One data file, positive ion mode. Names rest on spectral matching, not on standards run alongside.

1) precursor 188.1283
strong (>30%): 86.0601 [C4H8NO+] 87.0441 [C4H7O2+] 104.0706 [C4H10NO2+ (loss of C5H8O)] 188.1285 [precursor]
medium (5-30%): 69.0337 [C4H5O+] 85.0650 [C5H9O+] 88.0215 109.1012 [C8H13+ (loss of CH5NO3)] 152.1070 [C9H14NO+ (loss of 2 H2O)] 165.0505 170.1181 [C9H16NO2+ (loss of H2O)]
-> Likely formula C9H17NO3 ([M+H]+, ion C9H18NO3+). Class: Carboxylic acids and derivatives. Estimated probability 0.95. RT = 469 s

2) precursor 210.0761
strong (>30%): 62.0602 [C2H8NO+] 149.0233 [C8H5O3+ (loss of C2H7NO)] 174.0550 [C10H8NO2+ (loss of 2 H2O)]
medium (5-30%): 166.9558 183.9582 186.9067 192.0654 [C10H10NO3+ (loss of H2O)] 210.0758 [precursor]
weak (<5%): 67.9103 90.9479 144.9598 149.9609
-> Likely formula C10H11NO4 ([M+H]+, ion C10H12NO4+). Class: Benzene and substituted derivatives. Estimated probability 1.00. RT = 470 s.
Ranked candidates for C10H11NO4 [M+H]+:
- 2-(2-aminoethoxycarbonyl)benzoic acid, NCCOC(=O)c1ccccc1C(=O)O: 24%
- 2-(2-hydroxyethylcarbamoyl)benzoic acid, O=C(O)c1ccccc1C(=O)NCCO: 20%
- not listed: 56%

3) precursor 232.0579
strong (>30%): 85.0284 [C4H5O2+] 173.0808
medium (5-30%): 60.0810
weak (<5%): 84.0421 144.1019 186.0064
-> Likely formula C10H11NO4 ([M+Na]+, ion C10H11NNaO4+). Class: Benzene and substituted derivatives. This ion alone may not settle the call. Estimated probability 0.93. RT = 470 s

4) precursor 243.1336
strong (>30%): 84.0444 [C4H6NO+] 86.0964 [C5H12N+] 132.1019 [C6H14NO2+] 197.1283 [C10H17N2O2+ (loss of CH2O2)] 243.1348 [precursor]
medium (5-30%): 129.0659 [C5H9N2O2+] 141.0661 [C6H9N2O2+] 225.1237 [C11H17N2O3+ (loss of H2O)]
weak (<5%): 61.0527 85.0014 102.0913 177.0436 216.9231 225.0240 231.7963
-> Likely formula C11H18N2O4 ([M+H]+, ion C11H19N2O4+). Class: Carboxylic acids and derivatives. Estimated probability 0.82. RT = 471 s.
Ranked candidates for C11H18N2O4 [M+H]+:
- 3-(5-butan-2-yl-3,6-dioxopiperazin-2-yl)propanoic acid, CCC(C)C1NC(=O)C(CCC(=O)O)NC1=O: 4%
- PyroglutamylIsoleucine, CCC(C)C(NC(=O)C1CCC(=O)N1)C(=O)O: 4%
- Pyroglutamylleucine, CC(C)CC(NC(=O)C1CCC(=O)N1)C(=O)O: 4%
- not listed: 88%

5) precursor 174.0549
strong (>30%): 147.0439 [C9H7O2+ (loss of HCN)] 174.0549 [precursor]
weak (<5%): 81.9846 90.9035 128.1074 129.0332 [C9H5O+ (loss of CH3NO)] 130.0286 131.0370 132.0806 146.0595 [C9H8NO+ (loss of CO)] 149.9401 150.9419 161.0659
-> The ion is C10H8NO2+. Estimated probability 1.00. RT = 471 s.
Ranked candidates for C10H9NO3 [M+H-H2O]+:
- 2-(2-hydroxyethyl)isoindole-1,3-dione, O=C1c2ccccc2C(=O)N1CCO: 10%
- not listed: 90%

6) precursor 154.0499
strong (>30%): 110.0600 [C6H8NO+ (loss of CO2)] 154.0499 [precursor]
medium (5-30%): 82.0651 [C5H8N+ (loss of C2O3)]
weak (<5%): 67.0416 71.9401 72.9369 109.9587 112.0392 112.9666 126.0907 135.9453 136.0474 136.0759 148.9768
-> The ion is C7H8NO3+. Estimated probability 1.00. RT = 471 s

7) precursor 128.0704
strong (>30%): 82.0652 [C5H8N+ (loss of CH2O2)] 128.0706 [precursor]
medium (5-30%): 55.0546 [C4H7+ (loss of C2H3NO2)] 55.9347 83.0857 86.0964 100.0244 100.0756 [C5H10NO+ (loss of CO)] 105.0031 110.0600 [C6H8NO+ (loss of H2O)] 113.9638 118.0352
weak (<5%): 51.9518 57.0450 63.9495 68.0506 68.9824 80.0496 [C5H6N+ (loss of CH4O2)] 86.0599 [C4H8NO+ (loss of C2H2O)] 86.9927 104.9511 111.0447 [C6H7O2+ (loss of NH3)] 111.0801 123.0143
-> The ion is C6H10NO2+. Class: Carboxylic acids and derivatives. Estimated probability 0.99. RT = 473 s

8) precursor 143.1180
strong (>30%): 126.0914 [C7H12NO+ (loss of NH3)]
medium (5-30%): 98.0601 [C5H8NO+ (loss of C2H7N)] 120.0236 143.1179 [precursor]
weak (<5%): 97.0077 125.0236
-> The ion is C7H15N2O+. Estimated probability 1.00. RT = 475 s.
Ranked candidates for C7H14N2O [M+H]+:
- N-(3-aminopropyl)-2-methylprop-2-enamide, C=C(C)C(=O)NCCCN: 8%
- N-(3-aminopropyl)cyclopropanecarboxamide, NCCCNC(=O)C1CC1: 6%
- not listed: 86%

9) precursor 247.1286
strong (>30%): 86.0965 [C5H12N+] 132.1021 [C6H14NO2+] 201.1233 [C9H17N2O3+ (loss of CH2O2)]
medium (5-30%): 70.0287 [C3H4NO+] 74.0238 [C2H4NO2+] 88.0394 [C3H6NO2+] 92.0793 155.1172 [C8H15N2O+ (loss of C2H4O4)] 247.1287 [precursor]
weak (<5%): 54.0159 61.0498 82.9924 85.0406 [C3H5N2O+] 96.0531 122.9660
-> Likely formula C10H18N2O5 ([M+H]+, ion C10H19N2O5+). Estimated probability 0.99. RT = 477 s.
Ranked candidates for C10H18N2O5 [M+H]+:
- beta-Aspartylleucine, CC(C)CC(NC(=O)CC(N)C(=O)O)C(=O)O: 43%
- Asp-Ile, CCC(C)C(NC(=O)C(N)CC(=O)O)C(=O)O: 3%
- not listed: 54%

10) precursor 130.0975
strong (>30%): 60.0559 70.0652 [C4H8N+ (loss of CH4N2O)] 71.0492 [C4H7O+ (loss of CH5N3)] 84.0445 [C4H6NO+ (loss of CH6N2)] 97.0077 130.0974 [precursor]
medium (5-30%): 56.9351 70.9418 84.0808 88.0757 [C4H10NO+ (loss of CH2N2)] 88.9523 120.0234 125.9612
weak (<5%): 55.9347 56.0497 62.9064 71.9294 74.0963 78.9968 86.0060 99.0833 107.0006 107.9505 111.9679 112.0755 112.0869
-> The ion is C5H12N3O+. Estimated probability 0.98. RT = 478 s.
Ranked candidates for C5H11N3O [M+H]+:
- 4-guanidinobutanal, N=C(N)NCCCC=O: 24%
- 2-hydroxypyrrolidine-1-carboximidamide, N=C(N)N1CCCC1O: 4%
- not listed: 72%

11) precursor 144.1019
strong (>30%): 98.0600 [C5H8NO+ (loss of C2H6O)] 144.1026 [precursor]
medium (5-30%): 56.0499 [C3H6N+ (loss of C4H8O2)] 60.0447 [C2H6NO+ (loss of C5H8O)] 70.0651 [C4H8N+ (loss of C3H6O2)] 72.0809 [C4H10N+ (loss of C3H4O2)] 84.0443 [C4H6NO+ (loss of C3H8O)] 84.0809 [C5H10N+ (loss of C2H4O2)] 84.9597 85.0283 [C4H5O2+ (loss of C3H9N)] 85.0647 [C5H9O+ (loss of C2H5NO)] 98.0966 [C6H12N+ (loss of CH2O2)] 101.0709 102.0742 102.0913 [C5H12NO+ (loss of C2H2O)] 102.9698 113.9634 116.9721 117.0028 120.9650 126.0550 126.0916 [C7H12NO+ (loss of H2O)]
weak (<5%): 86.0596 [C4H8NO+ (loss of C3H6O)] 129.0569
-> The ion is C7H14NO2+. Estimated probability 0.98. RT = 478 s

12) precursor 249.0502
strong (>30%): 175.0502 [C9H7N2O2+ (loss of C2H2O3)] 203.0451 [C10H7N2O3+ (loss of CH2O2)]
medium (5-30%): 147.0552 [C8H7N2O+] 148.0397 [C8H6NO2+] 157.0400 [C9H5N2O+ (loss of C2H4O4)] 176.0339 [C9H6NO3+ (loss of C2H3NO2)] 185.0346 249.0511 [precursor]
weak (<5%): 68.9969 91.1182
-> Likely formula C11H8N2O5 ([M+H]+, ion C11H9N2O5+). Estimated probability 0.97. RT = 479 s

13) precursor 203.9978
strong (>30%): 203.9977 [precursor]
medium (5-30%): 132.0444 133.0522 140.0263 [C7H7ClN+ (loss of CHClO)] 168.0210 [C8H7ClNO+ (loss of HCl)] 169.0288 [C8H8ClNO+•]
weak (<5%): 54.0424 60.0447 [C2H6NO+] 67.0435 114.0552 115.9405 140.0355 141.0095 [C7H6ClO+ (loss of CH2ClN)] 158.9764 [C7H5Cl2+ (loss of CH3NO)] 186.9710 [C8H5Cl2O+ (loss of NH3)]
-> The ion is C8H8Cl2NO+. Estimated probability 1.00. RT = 485 s.
Ranked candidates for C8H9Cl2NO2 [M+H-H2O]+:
- NCC(O)c1cc(Cl)c(O)c(Cl)c1 (in silico): 15%
- 4-(2-amino-1-hydroxyethyl)-3,5-dichlorophenol, NCC(O)c1c(Cl)cc(O)cc1Cl: 7%
- not listed: 78%

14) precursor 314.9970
strong (>30%): 171.9756 [C6H7BrN+] 213.9860 [C8H9BrNO+] 223.9703 [C9H7BrNO+ (loss of C2H5NO3)] 269.9757 [C10H9BrNO3+ (loss of CH3NO)] 279.9603 [C11H7BrNO3+ (loss of H2O + NH3)] 297.9703 [C11H9BrNO4+ (loss of NH3)]
medium (5-30%): 99.0078 [C4H3O3+] 173.0472 195.9761 [C8H7BrN+] 197.9552 [C7H5BrNO+] 205.0557 227.1129 227.9651 [C8H7BrNO2+ (loss of C3H5NO2)] 240.9961 [C9H10BrN2O+ (loss of C2H2O3)] 241.9805 [C9H9BrNO2+ (loss of C2H3NO2)] 251.9655 [C10H7BrNO2+ (loss of CH5NO2)] 253.0916 268.9914 [C10H10BrN2O2+ (loss of CH2O2)] 271.1034 314.9963 [precursor]
weak (<5%): 73.0878 187.0457 209.1016 225.9485 235.1405 297.0790
-> Likely formula C11H11BrN2O4 ([M+H]+, ion C11H12BrN2O4+). Estimated probability 0.97. RT = 486 s.
Ranked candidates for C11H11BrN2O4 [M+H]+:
- NC(CC(=O)c1ccc(Br)cc1NC=O)C(=O)O (in silico): 12%
- NC(CC(=O)c1cc(Br)ccc1NC=O)C(=O)O (in silico): 3%
- not listed: 85%

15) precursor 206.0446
strong (>30%): 160.0390 [C9H6NO2+ (loss of CH2O2)] 206.0446 [precursor]
medium (5-30%): 116.0530 132.0444 [C8H6NO+ (loss of C2H2O3)] 133.0523 [C8H7NO+•] 136.0394 [C7H6NO2+ (loss of C3H2O2)] 164.0343 [C8H6NO3+ (loss of C2H2O)] 169.0289 178.0497 [C9H8NO3+ (loss of CO)] 183.0128 188.0343 [C10H6NO3+ (loss of H2O)]
weak (<5%): 108.0448 [C6H6NO+ (loss of C4H2O3)] 168.0204 170.0189 171.0261 177.0414 [C9H7NO3+•] 193.8108 197.1889
-> Likely formula C10H7NO4 ([M+H]+, ion C10H8NO4+). Estimated probability 0.95. RT = 487 s

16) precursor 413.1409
strong (>30%): 136.0618 [C5H6N5+] 162.0410 [C6H4N5O+] 281.0990 [C10H13N6O4+]
medium (5-30%): 120.0656 [C4H10NO3+]
weak (<5%): 115.0586 137.9975 203.1031 268.1032
-> Tentative: N6-Threonylcarbamoyladenosine (C15H20N6O8, [M+H]+), CC(O)C(NC(=O)Nc1ncnc2c1ncn2C1OC(CO)C(O)C1O)C(=O)O, or a close isomer. Class: Purine nucleosides. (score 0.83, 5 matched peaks). RT = 489 s

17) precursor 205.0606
strong (>30%): 133.0762 [C8H9N2+ (loss of C2O3)] 161.0709 [C9H9N2O+ (loss of CO2)]
medium (5-30%): 106.0652 [C7H8N+ (loss of C3HNO3)] 147.0551 [C8H7N2O+ (loss of C2H2O2)] 149.0231 [C8H5O3+ (loss of C2H4N2)] 159.0551 [C9H7N2O+ (loss of CH2O2)] 205.0605 [precursor]
weak (<5%): 92.0809 132.0684 147.8320 160.0634
-> The ion is C10H9N2O3+. Estimated probability 1.00. RT = 493 s.
Ranked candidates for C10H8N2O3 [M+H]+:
- 2-(2-oxoquinoxalin-1-yl)acetic acid, O=C(O)Cn1c(=O)cnc2ccccc21: 45%
- 3a,5-dihydro-3H-[1,3]oxazolo[3,4-a]quinoxaline-1,4-dione, O=C1Nc2ccccc2N2C(=O)OCC12: 8%
- not listed: 47%

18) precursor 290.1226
strong (>30%): 146.0812 [C6H12NO3+] 180.1019 [C10H14NO2+] 244.1178 [C11H18NO5+ (loss of CH2O2)]
medium (5-30%): 72.0809 [C4H10N+] 97.0280 [C5H5O2+] 100.0757 [C5H10NO+] 128.0704 [C6H10NO2+] 130.0863 [C6H12NO2+] 142.0476 196.0967 [C10H14NO3+ (loss of C2H6O4)] 198.1125 [C10H16NO3+ (loss of C2H4O4)] 216.1241 226.1081 [C11H16NO4+ (loss of CH2O2 + H2O)] 254.1021 [C12H16NO5+ (loss of 2 H2O)] 290.1240 [precursor]
weak (<5%): 72.9434 118.0862 [C5H12NO2+] 140.8904 143.0577
-> Ion formula probably C12H20NO7+. Class: Carboxylic acids and derivatives. Estimated probability 0.76. RT = 493 s.
Ranked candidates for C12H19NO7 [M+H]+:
- O=CCCCC(NC(CCCC(=O)O)C(=O)O)C(=O)O (in silico): 8%
- O=C(O)CCCC(NCCCCC(=O)C(=O)O)C(=O)O (in silico): 3%
- not listed: 89%

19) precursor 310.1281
strong (>30%): 85.0284 [C4H5O2+] 149.0232 [C8H5O3+] 310.1284 [precursor]
medium (5-30%): 60.0811 [C3H10N+] 103.0390 [C4H7O3+] 226.0191 251.0553 [C12H11O6+ (loss of C3H9N)]
weak (<5%): 51.0367 144.1021 [C7H14NO2+] 198.0233 233.0447 [C12H9O5+ (loss of C3H11NO)] 244.0289
-> Likely formula C15H19NO6 ([M+H]+, ion C15H20NO6+). Class: Benzene and substituted derivatives. Estimated probability 0.92. RT = 495 s.
Ranked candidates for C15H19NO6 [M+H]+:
- C[N+](C)(C)CC(CC(=O)[O-])OC(=O)c1ccccc1C(=O)O (in silico): 17%
- not listed: 83%

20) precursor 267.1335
strong (>30%): 74.0601 [C3H8NO+] 166.0863 [C9H12NO2+ (piece *NC(Cc1ccccc1)C(=O)O)] 267.1333 [precursor]
medium (5-30%): 56.0498 [C3H6N+] 120.0807 [C8H10N+ phenylalanine immonium] 221.1283 [C12H17N2O2+ (loss of CH2O2)] 249.1223
weak (<5%): 50.9246 58.0652 [C3H8N+]
-> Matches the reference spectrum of H-Thr-Phe-OH. Formula C13H18N2O4, ion [M+H]+, structure OC(=O)C(Cc1ccccc1)NC(=O)C(N)C(C)O. Class: Organic acids and derivatives > Carboxylic acids and derivatives. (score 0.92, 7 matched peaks). RT = 496 s

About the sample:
Species: Homo sapiens
Run details: material: serum (reference material SRM 909c); method: LC-MS/MS positive, data-dependent MS2 setting IE1
Project: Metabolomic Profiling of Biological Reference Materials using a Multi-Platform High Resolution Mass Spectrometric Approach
Keywords: Metabolomics, Biofluid
Accession: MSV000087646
